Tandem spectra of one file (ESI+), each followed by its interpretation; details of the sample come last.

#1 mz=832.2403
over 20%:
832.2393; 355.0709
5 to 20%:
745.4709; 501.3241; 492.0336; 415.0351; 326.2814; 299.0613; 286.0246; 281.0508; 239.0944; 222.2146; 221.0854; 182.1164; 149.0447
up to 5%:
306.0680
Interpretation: Unknown. RT 11.7 min. Collision energy 21.

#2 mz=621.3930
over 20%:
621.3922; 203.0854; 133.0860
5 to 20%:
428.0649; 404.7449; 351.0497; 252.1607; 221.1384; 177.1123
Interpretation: No confident match or formula. RT 22.2 min. Collision energy 21.

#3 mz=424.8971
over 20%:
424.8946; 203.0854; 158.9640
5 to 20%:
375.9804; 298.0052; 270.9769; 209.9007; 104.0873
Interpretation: No annotation. RT 23.4 min. Collision energy 21.

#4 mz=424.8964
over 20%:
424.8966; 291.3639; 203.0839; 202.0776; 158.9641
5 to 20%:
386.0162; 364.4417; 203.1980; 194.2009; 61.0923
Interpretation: Not annotated. RT 23.1 min. Collision energy 21.

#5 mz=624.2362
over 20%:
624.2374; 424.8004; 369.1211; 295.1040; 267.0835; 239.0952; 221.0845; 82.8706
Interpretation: No annotation. RT 23.2 min. Collision energy 21.

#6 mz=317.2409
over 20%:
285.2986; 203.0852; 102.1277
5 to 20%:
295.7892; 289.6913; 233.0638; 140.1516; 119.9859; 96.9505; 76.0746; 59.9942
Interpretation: No annotation. RT 5.5 min. Collision energy 21.

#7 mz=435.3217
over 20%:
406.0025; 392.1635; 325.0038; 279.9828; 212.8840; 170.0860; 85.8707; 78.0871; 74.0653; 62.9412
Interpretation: Unknown. RT 11.1 min. Collision energy 21.

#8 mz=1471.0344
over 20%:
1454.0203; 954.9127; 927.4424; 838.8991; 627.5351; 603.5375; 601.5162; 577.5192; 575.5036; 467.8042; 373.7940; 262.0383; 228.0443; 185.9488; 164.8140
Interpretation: Not annotated. RT 10.6 min. Collision energy 21.

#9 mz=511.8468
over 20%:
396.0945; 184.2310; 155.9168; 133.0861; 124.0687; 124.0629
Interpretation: Unassigned. RT 22.6 min. Collision energy 21.

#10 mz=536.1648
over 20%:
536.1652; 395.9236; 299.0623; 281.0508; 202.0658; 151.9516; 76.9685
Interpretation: Unknown. RT 24.6 min. Collision energy 21.

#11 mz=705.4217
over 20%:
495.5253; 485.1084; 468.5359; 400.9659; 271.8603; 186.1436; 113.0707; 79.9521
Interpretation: Unknown. RT 25.1 min. Collision energy 21.

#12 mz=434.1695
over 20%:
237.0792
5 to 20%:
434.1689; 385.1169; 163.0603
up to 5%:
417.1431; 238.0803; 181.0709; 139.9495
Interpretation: Unassigned. RT 5.5 min. Collision energy 21.

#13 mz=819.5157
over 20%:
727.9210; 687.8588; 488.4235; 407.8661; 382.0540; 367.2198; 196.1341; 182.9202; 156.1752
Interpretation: Not annotated. RT 11.0 min. Collision energy 21.

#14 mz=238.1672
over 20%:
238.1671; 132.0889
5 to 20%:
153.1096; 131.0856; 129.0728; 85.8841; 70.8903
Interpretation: Unknown. RT 25.4 min. Collision energy 21.

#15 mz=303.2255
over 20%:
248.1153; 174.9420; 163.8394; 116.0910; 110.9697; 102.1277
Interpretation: No confident match or formula. RT 22.7 min. Collision energy 21.

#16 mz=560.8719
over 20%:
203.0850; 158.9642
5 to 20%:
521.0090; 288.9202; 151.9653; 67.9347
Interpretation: No annotation. RT 24.0 min. Collision energy 21.

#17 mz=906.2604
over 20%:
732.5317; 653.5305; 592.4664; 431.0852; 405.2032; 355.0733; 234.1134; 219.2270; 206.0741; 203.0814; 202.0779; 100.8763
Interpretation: Unknown. RT 23.4 min. Collision energy 21.

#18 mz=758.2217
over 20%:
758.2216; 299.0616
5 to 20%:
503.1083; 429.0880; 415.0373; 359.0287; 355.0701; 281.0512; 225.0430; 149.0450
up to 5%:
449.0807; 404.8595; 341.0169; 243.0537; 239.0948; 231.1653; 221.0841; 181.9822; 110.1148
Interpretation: Unassigned. RT 24.1 min. Collision energy 21.

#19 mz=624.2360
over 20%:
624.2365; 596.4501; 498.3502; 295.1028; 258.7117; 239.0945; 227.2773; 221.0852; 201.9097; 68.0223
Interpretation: Unknown. RT 23.3 min. Collision energy 21.

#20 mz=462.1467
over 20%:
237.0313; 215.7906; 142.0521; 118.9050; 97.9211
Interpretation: No confident match or formula. RT 25.9 min. Collision energy 21.

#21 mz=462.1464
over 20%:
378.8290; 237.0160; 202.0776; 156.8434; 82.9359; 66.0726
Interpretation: Unknown. RT 24.4 min. Collision energy 21.

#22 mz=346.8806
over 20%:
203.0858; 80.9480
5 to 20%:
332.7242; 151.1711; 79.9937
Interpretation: Unassigned. RT 24.8 min. Collision energy 21.

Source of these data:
Organism or sample type: Homo sapiens; human cytomegalovirus
Instrument: Thermo Orbitrap Exploris 240
This injection: time: 72 hours post infection; method: positive mode, reversed phase C18; strain: primary human foreskin fibroblasts (HFF); dose: 100 ug/mL; treatment: HCMV infection with phosphonoacetic acid; material: cultured primary fibroblast cells
Project: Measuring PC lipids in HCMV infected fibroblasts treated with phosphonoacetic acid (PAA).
